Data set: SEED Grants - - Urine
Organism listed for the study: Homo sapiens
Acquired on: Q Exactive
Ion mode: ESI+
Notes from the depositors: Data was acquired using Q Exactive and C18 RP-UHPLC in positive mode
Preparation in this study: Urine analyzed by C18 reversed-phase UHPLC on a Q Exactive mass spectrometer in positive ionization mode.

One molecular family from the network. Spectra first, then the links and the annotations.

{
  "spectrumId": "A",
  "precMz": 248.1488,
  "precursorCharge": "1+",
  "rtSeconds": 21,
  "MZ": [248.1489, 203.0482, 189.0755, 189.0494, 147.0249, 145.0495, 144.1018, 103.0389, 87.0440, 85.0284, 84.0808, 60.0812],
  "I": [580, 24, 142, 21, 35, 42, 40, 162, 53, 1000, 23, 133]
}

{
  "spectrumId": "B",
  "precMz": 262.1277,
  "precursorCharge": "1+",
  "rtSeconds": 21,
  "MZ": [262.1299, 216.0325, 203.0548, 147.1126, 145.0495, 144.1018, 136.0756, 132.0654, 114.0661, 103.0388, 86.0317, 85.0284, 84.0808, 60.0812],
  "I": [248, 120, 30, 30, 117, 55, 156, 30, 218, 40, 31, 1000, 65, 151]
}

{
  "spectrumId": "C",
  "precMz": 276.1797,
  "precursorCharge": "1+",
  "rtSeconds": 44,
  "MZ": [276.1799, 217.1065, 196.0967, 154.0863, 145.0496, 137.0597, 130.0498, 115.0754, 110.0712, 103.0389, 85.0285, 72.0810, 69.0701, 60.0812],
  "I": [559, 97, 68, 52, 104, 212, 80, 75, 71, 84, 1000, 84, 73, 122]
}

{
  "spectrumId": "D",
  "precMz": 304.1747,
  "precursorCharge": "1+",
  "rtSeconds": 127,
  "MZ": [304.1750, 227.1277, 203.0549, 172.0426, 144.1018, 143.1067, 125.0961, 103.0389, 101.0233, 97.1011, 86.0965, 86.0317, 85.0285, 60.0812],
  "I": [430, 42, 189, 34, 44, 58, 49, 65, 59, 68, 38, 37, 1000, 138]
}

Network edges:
A to D: +56.0258, +C3H4O
A to B: +13.9789, +O -H2
A to C: +28.0309, +C2H4

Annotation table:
A: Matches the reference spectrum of CAR 4:0;O: C11H21NO5, ion [M+H]+. Only the carbons, unsaturation and extra oxygens of the chain are known. (acylcarnitine)
D: Fragments are those of a acylcarnitine. Mass fits CAR 7:1;O2, C14H25NO6, as [M+H]+.
B: acylcarnitine; CAR 4:1;O2; C11H19NO6; [M+H]+.
C: Fragment formulas: 137.0597 C8H9O2+, 85.0285 C4H5O2+. CAR 6:0;O, C13H25NO5, [M+H]+; acylcarnitine by its class-specific fragments. The places of the oxygens and of any double bond are not determined.
